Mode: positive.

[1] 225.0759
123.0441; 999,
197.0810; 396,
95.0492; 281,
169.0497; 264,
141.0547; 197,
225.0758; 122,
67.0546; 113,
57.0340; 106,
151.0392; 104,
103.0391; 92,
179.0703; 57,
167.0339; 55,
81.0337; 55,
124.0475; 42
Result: The ion is C11H13O5+. It comes off at 31 s.
Fragment ions: m/z 57.0340 C3H5O+; m/z 67.0546 C5H7+; m/z 81.0337 C5H5O+; m/z 95.0492 C6H7O+; m/z 103.0391 C4H7O3+; m/z 123.0441 C7H7O2+; m/z 141.0547 C7H9O3+ (loss of C4H4O2); m/z 151.0392 C8H7O3+ (loss of C3H6O2); m/z 167.0339 C8H7O4+ (loss of C3H6O); m/z 169.0497 C8H9O4+ (loss of C3H4O); m/z 179.0703 C10H11O3+ (loss of CH2O2); m/z 197.0810 C10H13O4+ (loss of CO); m/z 225.0758 C11H13O5+ precursor

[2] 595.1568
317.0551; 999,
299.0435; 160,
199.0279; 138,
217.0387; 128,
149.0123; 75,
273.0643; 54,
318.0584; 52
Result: Unassigned. It comes off at 32 s.

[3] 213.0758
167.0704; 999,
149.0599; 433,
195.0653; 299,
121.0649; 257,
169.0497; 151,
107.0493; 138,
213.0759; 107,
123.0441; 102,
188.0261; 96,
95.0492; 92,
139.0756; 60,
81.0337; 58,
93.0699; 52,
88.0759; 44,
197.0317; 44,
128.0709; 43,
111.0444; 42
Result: Ion C10H13O5+, likely [M+H]+ of C10H12O5; structure open. It comes off at 32 s.
Fragment ions: m/z 81.0337 C5H5O+; m/z 93.0699 C7H9+; m/z 95.0492 C6H7O+; m/z 107.0493 C7H7O+; m/z 111.0444 C6H7O2+; m/z 121.0649 C8H9O+ (loss of C2H4O4); m/z 123.0441 C7H7O2+ (loss of C3H6O3); m/z 139.0756 C8H11O2+ (loss of C2H2O3); m/z 149.0599 C9H9O2+ (loss of CH2O2 + H2O); m/z 167.0704 C9H11O3+ (loss of CH2O2); m/z 169.0497 C8H9O4+ (loss of C2H4O); m/z 195.0653 C10H11O4+ (loss of H2O); m/z 213.0759 C10H13O5+ precursor

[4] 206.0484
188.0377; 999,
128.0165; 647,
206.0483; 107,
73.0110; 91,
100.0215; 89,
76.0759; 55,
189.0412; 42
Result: Best ion formula, uncertain: C7H12NO4S+. It comes off at 32 s.
Fragment ions: m/z 73.0110 C3H5S+; m/z 76.0759 C3H10NO+; m/z 100.0215 C4H6NS+; m/z 128.0165 C5H6NOS+ (loss of C2H6O3); m/z 188.0377 C7H10NO3S+ (loss of H2O); m/z 206.0483 C7H12NO4S+ precursor

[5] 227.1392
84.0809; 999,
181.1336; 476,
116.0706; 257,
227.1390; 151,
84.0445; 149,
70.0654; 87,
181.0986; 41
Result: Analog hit: gamma-L-Glutamyl-L-pipecolic acid | NC(CCC(=O)N1CCCCC1C(=O)O)C(=O)O | [M+H]+ | delta -31.9898 | -O2. That gives C11H18N2O3 ([M+H]+). The link is tentative. It comes off at 34 s.
Fragment ions: m/z 70.0654 C4H8N+; m/z 84.0445 C4H6NO+; m/z 84.0809 C5H10N+; m/z 116.0706 C5H10NO2+; m/z 181.1336 C10H17N2O+ (loss of CH2O2); m/z 227.1390 C11H19N2O3+ precursor

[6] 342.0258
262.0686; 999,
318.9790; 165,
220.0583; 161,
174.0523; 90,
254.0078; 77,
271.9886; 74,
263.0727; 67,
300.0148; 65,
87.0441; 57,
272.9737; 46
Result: Ion C11H13NNaO8S+, likely [M+Na]+ of C11H13NO8S; structure open. This ion alone may not settle the call. It comes off at 36 s.
Fragment ions: m/z 87.0441 C4H7O2+; m/z 174.0523 C8H9NNaO2+; m/z 220.0583 C9H11NNaO4+; m/z 262.0686 C11H13NNaO5+ (loss of SO3); m/z 300.0148 C9H11NNaO7S+ (loss of C2H2O)

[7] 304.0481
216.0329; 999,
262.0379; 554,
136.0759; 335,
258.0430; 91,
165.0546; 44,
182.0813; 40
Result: Ion C11H14NO7S+, likely [M+H]+ of C11H13NO7S; structure open. It comes off at 36 s.
Fragment ions: m/z 136.0759 C8H10NO+; m/z 165.0546 C9H9O3+; m/z 182.0813 C9H12NO3+; m/z 216.0329 C8H10NO4S+ (loss of C3H4O3); m/z 258.0430 C10H12NO5S+ (loss of CH2O2); m/z 262.0379 C9H12NO6S+ (loss of C2H2O)
Candidates for C11H13NO7S [M+H]+, with the chance of each: 2-acetamido-3-(4-sulfooxyphenyl)propanoic acid, CC(=O)NC(Cc1ccc(OS(=O)(=O)O)cc1)C(=O)O (in silico) 22%; something else 78%

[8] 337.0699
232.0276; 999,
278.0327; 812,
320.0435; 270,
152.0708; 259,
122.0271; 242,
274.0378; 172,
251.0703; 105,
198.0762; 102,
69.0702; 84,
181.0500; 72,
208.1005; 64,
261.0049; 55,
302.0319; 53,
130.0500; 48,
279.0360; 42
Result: Ion C11H17N2O8S+, likely [M+NH4]+ of C11H13NO8S; structure open. It comes off at 37 s.
Fragment ions: m/z 69.0702 C5H9+; m/z 122.0271 C3H8NO2S+; m/z 130.0500 C5H8NO3+; m/z 152.0708 C8H10NO2+; m/z 181.0500 C9H9O4+; m/z 198.0762 C9H12NO4+; m/z 232.0276 C8H10NO5S+; m/z 251.0703 C8H15N2O5S+ (loss of C3H2O3); m/z 261.0049 C9H9O7S+ (loss of C2H8N2O); m/z 274.0378 C10H12NO6S+ (loss of CH5NO2); m/z 278.0327 C9H12NO7S+ (loss of C2H5NO); m/z 302.0319 C11H12NO7S+ (loss of H2O + NH3); m/z 320.0435 C11H14NO8S+ (loss of NH3)
Candidates for C11H13NO8S [M+NH4]+, with the chance of each: CC(=O)NC(Cc1ccc(O)c(OS(=O)(=O)O)c1)C(=O)O (in silico) 12%; CC(=O)NC(Cc1ccc(OS(=O)(=O)O)c(O)c1)C(=O)O (in silico) 5%; something else 83%

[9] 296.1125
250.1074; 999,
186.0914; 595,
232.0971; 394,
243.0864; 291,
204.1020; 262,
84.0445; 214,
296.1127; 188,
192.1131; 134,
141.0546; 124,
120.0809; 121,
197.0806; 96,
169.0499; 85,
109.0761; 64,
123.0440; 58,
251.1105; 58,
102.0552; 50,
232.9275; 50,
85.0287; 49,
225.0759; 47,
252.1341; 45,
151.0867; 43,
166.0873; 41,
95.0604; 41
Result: Ion C14H18NO6+, likely [M+H]+ of C14H17NO6; structure open. It comes off at 37 s.
Fragment ions: m/z 84.0445 C4H6NO+; m/z 85.0287 C4H5O2+; m/z 102.0552 C4H8NO2+; m/z 120.0809 C8H10N+; m/z 123.0440 C7H7O2+; m/z 141.0546 C7H9O3+; m/z 166.0873 C9H12NO2+; m/z 169.0499 C8H9O4+; m/z 186.0914 C12H12NO+; m/z 197.0806 C10H13O4+ (loss of C4H5NO2); m/z 204.1020 C12H14NO2+ (loss of C2H4O4); m/z 225.0759 C11H13O5+ (loss of C3H5NO); m/z 232.0971 C13H14NO3+ (loss of CH2O2 + H2O); m/z 243.0864 C11H15O6+ (loss of C3H3N); m/z 250.1074 C13H16NO4+ (loss of CH2O2); m/z 296.1127 C14H18NO6+ precursor
Candidates for C14H17NO6 [M+H]+, with the chance of each: 2-[[(1R)-1-carboxy-2-phenylethyl]amino]pentanedioic acid, O=C(O)CCC(NC(Cc1ccccc1)C(=O)O)C(=O)O 34%; something else 66%

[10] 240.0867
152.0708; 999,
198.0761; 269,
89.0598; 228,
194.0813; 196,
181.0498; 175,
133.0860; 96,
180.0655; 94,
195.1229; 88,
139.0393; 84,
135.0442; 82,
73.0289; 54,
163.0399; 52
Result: Formula C11H13NO5, ion [M+H]+. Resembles N-Acetyl-3-hydroxy-L-tyrosine (CC(=O)NC(Cc1ccc(O)c(O)c1)C(=O)O) but not peak for peak; possibly an isomer. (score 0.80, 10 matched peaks). It comes off at 38 s.
Fragment ions: m/z 135.0442 C8H7O2+; m/z 139.0393 C7H7O3+; m/z 152.0708 C8H10NO2+ (loss of C3H4O3); m/z 163.0399 C9H7O3+ (loss of C2H7NO2); m/z 180.0655 C9H10NO3+ (loss of C2H4O2); m/z 181.0498 C9H9O4+ (loss of C2H5NO); m/z 194.0813 C10H12NO3+ (loss of CH2O2); m/z 198.0761 C9H12NO4+ (loss of C2H2O)

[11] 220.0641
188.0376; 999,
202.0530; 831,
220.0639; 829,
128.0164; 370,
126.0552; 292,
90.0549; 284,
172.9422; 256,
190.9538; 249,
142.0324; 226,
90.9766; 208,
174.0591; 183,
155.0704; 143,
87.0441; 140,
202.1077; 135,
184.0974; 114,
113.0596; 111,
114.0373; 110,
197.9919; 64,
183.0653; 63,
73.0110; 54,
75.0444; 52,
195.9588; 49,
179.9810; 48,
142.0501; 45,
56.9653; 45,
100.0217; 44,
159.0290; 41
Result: Ion C8H14NO4S+, likely [M+H]+ of C8H13NO4S; structure open. It comes off at 39 s.
Fragment ions: m/z 73.0110 C3H5S+; m/z 75.0444 C3H7O2+; m/z 87.0441 C4H7O2+; m/z 90.0549 C3H8NO2+; m/z 100.0217 C4H6NS+; m/z 113.0596 C6H9O2+; m/z 114.0373 C5H8NS+; m/z 126.0552 C6H8NO2+ (loss of C2H6O2S); m/z 128.0164 C5H6NOS+ (loss of C3H8O3); m/z 142.0324 C6H8NOS+ (loss of C2H6O3); m/z 142.0501 C6H8NO3+ (loss of C2H6OS); m/z 155.0704 C8H11O3+ (loss of H3NOS); m/z 174.0591 C7H12NO2S+ (loss of CH2O2); m/z 188.0376 C7H10NO3S+ (loss of CH4O); m/z 202.0530 C8H12NO3S+ (loss of H2O); m/z 220.0639 C8H14NO4S+ precursor
Candidates for C8H13NO4S [M+H]+, with the chance of each: CC1=NC2C(OC(CO)C(O)C2O)S1 21%; something else 79%

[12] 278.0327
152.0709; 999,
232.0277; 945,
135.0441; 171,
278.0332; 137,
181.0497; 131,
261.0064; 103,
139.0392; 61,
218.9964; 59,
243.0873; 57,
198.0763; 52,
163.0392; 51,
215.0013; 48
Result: Ion C9H12NO7S+, likely [M+H]+ of C9H11NO7S; structure open. It comes off at 39 s.
Fragment ions: m/z 135.0441 C8H7O2+; m/z 139.0392 C7H7O3+; m/z 152.0709 C8H10NO2+; m/z 181.0497 C9H9O4+ (loss of H3NO3S); m/z 198.0763 C9H12NO4+ (loss of SO3); m/z 215.0013 C8H7O5S+ (loss of CH5NO2); m/z 218.9964 C7H7O6S+ (loss of C2H5NO); m/z 232.0277 C8H10NO5S+ (loss of CH2O2); m/z 261.0064 C9H9O7S+ (loss of NH3); m/z 278.0332 C9H12NO7S+ precursor
Candidates for C9H11NO7S [M+H]+, with the chance of each: DOPA sulfate, NC(Cc1ccc(O)c(OS(=O)(=O)O)c1)C(=O)O 18%; something else 82%

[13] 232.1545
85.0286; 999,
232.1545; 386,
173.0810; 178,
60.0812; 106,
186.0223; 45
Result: [M]+ of CAR 4:0, C11H22NO4; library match, given at the level the spectrum supports. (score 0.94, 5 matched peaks). It comes off at 40 s.
Fragment ions: m/z 60.0812 C3H10N+; m/z 85.0286 C4H5O2+; m/z 173.0810 C8H13O4+ (loss of C3H9N); m/z 232.1545 C11H22NO4+ precursor

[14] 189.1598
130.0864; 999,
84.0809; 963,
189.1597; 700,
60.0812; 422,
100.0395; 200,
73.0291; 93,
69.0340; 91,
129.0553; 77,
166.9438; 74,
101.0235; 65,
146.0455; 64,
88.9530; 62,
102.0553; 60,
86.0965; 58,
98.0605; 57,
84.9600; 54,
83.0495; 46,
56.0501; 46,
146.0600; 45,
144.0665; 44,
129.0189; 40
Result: The ion is C9H21N2O2+. Class: Carboxylic acids and derivatives. It comes off at 42 s.
Fragment ions: m/z 56.0501 C3H6N+; m/z 60.0812 C3H10N+; m/z 69.0340 C4H5O+; m/z 73.0291 C3H5O2+; m/z 83.0495 C5H7O+; m/z 84.0809 C5H10N+; m/z 86.0965 C5H12N+; m/z 98.0605 C5H8NO+ (loss of C4H13NO); m/z 100.0395 C4H6NO2+ (loss of C5H15N); m/z 102.0553 C4H8NO2+ (loss of C5H13N); m/z 130.0864 C6H12NO2+ (loss of C3H9N); m/z 189.1597 C9H21N2O2+ precursor

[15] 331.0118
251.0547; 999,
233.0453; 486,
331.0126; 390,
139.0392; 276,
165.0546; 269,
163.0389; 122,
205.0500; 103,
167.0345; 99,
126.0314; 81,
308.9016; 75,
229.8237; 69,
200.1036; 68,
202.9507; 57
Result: Ion C12H11O9S+, likely [M+H]+ of C12H10O9S; structure open. It comes off at 44 s.
Fragment ions: m/z 139.0392 C7H7O3+; m/z 163.0389 C9H7O3+; m/z 165.0546 C9H9O3+; m/z 167.0345 C8H7O4+; m/z 205.0500 C11H9O4+; m/z 233.0453 C12H9O5+ (loss of H2O4S); m/z 251.0547 C12H11O6+ (loss of SO3); m/z 331.0126 C12H11O9S+ precursor
Candidates for C12H10O9S [M+H]+, with the chance of each: O=S(=O)(O)Oc1cc(O)c(-c2c(O)cc(O)cc2O)c(O)c1 41%; O=S(=O)(O)Oc1cc(O)cc(O)c1-c1c(O)cc(O)cc1O (in silico) 8%; something else 51%

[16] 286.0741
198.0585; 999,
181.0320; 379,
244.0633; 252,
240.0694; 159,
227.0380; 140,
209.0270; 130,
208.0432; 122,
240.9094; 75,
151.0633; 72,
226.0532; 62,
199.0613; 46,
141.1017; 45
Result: Ion C12H16NO5S+, likely [M+H]+ of C12H15NO5S; structure open. It comes off at 47 s.
Fragment ions: m/z 181.0320 C9H9O2S+; m/z 198.0585 C9H12NO2S+ (loss of C3H4O3); m/z 208.0432 C10H10NO2S+ (loss of C2H6O3); m/z 209.0270 C10H9O3S+ (loss of C2H7NO2); m/z 226.0532 C10H12NO3S+ (loss of C2H4O2); m/z 227.0380 C10H11O4S+ (loss of C2H5NO); m/z 240.0694 C11H14NO3S+ (loss of CH2O2); m/z 244.0633 C10H14NO4S+ (loss of C2H2O)

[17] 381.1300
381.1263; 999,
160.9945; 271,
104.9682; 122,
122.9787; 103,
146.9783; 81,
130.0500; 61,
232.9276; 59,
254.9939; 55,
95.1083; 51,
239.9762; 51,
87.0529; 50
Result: Unknown. It comes off at 52 s.

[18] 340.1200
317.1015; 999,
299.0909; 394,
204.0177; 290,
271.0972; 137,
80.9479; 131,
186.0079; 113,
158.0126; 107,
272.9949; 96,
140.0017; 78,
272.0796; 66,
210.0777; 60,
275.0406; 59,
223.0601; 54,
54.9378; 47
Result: Not annotated. It comes off at 66 s.

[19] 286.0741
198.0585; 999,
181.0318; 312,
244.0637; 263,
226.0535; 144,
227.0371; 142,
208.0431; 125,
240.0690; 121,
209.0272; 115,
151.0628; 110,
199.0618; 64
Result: Ion C12H16NO5S+, likely [M+H]+ of C12H15NO5S; structure open. It comes off at 89 s.
Fragment ions: m/z 151.0628 C8H9NO2+•; m/z 181.0318 C9H9O2S+; m/z 198.0585 C9H12NO2S+ (loss of C3H4O3); m/z 208.0431 C10H10NO2S+ (loss of C2H6O3); m/z 209.0272 C10H9O3S+ (loss of C2H7NO2); m/z 226.0535 C10H12NO3S+ (loss of C2H4O2); m/z 227.0371 C10H11O4S+ (loss of C2H5NO); m/z 240.0690 C11H14NO3S+ (loss of CH2O2); m/z 244.0637 C10H14NO4S+ (loss of C2H2O)

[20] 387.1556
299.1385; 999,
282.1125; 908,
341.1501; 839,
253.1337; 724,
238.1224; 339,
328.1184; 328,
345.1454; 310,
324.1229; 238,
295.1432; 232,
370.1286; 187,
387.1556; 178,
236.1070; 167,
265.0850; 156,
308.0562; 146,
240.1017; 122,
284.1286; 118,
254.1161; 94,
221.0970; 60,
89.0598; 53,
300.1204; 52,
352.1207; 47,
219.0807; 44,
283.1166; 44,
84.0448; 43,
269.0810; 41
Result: Ion C20H23N2O6+, likely [M+H]+ of C20H22N2O6; structure open. Class: Carboxylic acids and derivatives. It comes off at 94 s.
Fragment ions: m/z 84.0448 C4H6NO+; m/z 89.0598 C4H9O2+; m/z 219.0807 C16H11O+; m/z 221.0970 C16H13O+; m/z 236.1070 C16H14NO+; m/z 238.1224 C16H16NO+; m/z 240.1017 C15H14NO2+; m/z 253.1337 C16H17N2O+; m/z 254.1161 C16H16NO2+; m/z 265.0850 C17H13O3+; m/z 269.0810 C16H13O4+; m/z 282.1125 C17H16NO3+; m/z 284.1286 C17H18NO3+; m/z 295.1432 C18H19N2O2+ (loss of C2H4O4); m/z 299.1385 C17H19N2O3+ (loss of C3H4O3); m/z 324.1229 C19H18NO4+ (loss of CH5NO2); m/z 328.1184 C18H18NO5+ (loss of C2H5NO); m/z 341.1501 C19H21N2O4+ (loss of CH2O2); m/z 345.1454 C18H21N2O5+ (loss of C2H2O); m/z 370.1286 C20H20NO6+ (loss of NH3); m/z 387.1556 C20H23N2O6+ precursor

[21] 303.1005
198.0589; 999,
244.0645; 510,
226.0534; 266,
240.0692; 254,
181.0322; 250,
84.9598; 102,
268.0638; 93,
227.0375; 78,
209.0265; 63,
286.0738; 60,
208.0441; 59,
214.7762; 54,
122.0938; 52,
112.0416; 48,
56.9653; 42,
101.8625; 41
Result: Ion C12H19N2O5S+, likely [M+NH4]+ of C12H15NO5S; structure open. Class: Carboxylic acids and derivatives. It comes off at 95 s.
Fragment ions: m/z 181.0322 C9H9O2S+; m/z 198.0589 C9H12NO2S+; m/z 208.0441 C10H10NO2S+ (loss of C2H9NO3); m/z 209.0265 C10H9O3S+ (loss of C2H10N2O2); m/z 226.0534 C10H12NO3S+ (loss of C2H7NO2); m/z 227.0375 C10H11O4S+ (loss of C2H8N2O); m/z 240.0692 C11H14NO3S+ (loss of CH5NO2); m/z 244.0645 C10H14NO4S+ (loss of C2H5NO); m/z 268.0638 C12H14NO4S+ (loss of H2O + NH3); m/z 286.0738 C12H16NO5S+ (loss of NH3)

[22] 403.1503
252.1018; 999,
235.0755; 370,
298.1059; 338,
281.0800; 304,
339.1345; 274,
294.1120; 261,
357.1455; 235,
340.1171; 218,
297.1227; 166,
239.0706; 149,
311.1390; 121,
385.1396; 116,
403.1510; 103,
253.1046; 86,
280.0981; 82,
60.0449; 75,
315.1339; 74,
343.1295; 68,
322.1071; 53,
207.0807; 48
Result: Best ion formula, uncertain: C20H23N2O7+. It comes off at 99 s.
Fragment ions: m/z 60.0449 C2H6NO+; m/z 207.0807 C15H11O+; m/z 235.0755 C16H11O2+; m/z 239.0706 C15H11O3+; m/z 252.1018 C16H14NO2+; m/z 280.0981 C17H14NO3+; m/z 281.0800 C17H13O4+; m/z 294.1120 C18H16NO3+; m/z 297.1227 C17H17N2O3+; m/z 298.1059 C17H16NO4+; m/z 311.1390 C18H19N2O3+ (loss of C2H4O4); m/z 315.1339 C17H19N2O4+ (loss of C3H4O3); m/z 322.1071 C19H16NO4+ (loss of CH7NO3); m/z 339.1345 C19H19N2O4+ (loss of CH2O2 + H2O); m/z 340.1171 C19H18NO5+ (loss of CH5NO2); m/z 343.1295 C18H19N2O5+ (loss of C2H4O2); m/z 357.1455 C19H21N2O5+ (loss of CH2O2); m/z 385.1396 C20H21N2O6+ (loss of H2O); m/z 403.1510 C20H23N2O7+ precursor
Candidates for C20H22N2O7 [M+H]+, with the chance of each: CC(=O)NC(Cc1ccc(O)c(-c2cc(CC(N)C(=O)O)ccc2O)c1)C(=O)O (in silico) 12%; something else 88%

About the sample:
Source given for the study: environmental samples
Acquired on: Q Exactive
Preparation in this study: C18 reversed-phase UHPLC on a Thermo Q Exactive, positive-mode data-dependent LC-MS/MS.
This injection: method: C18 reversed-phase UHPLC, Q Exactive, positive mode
Data set: EMP 500 Metabolomics
MassIVE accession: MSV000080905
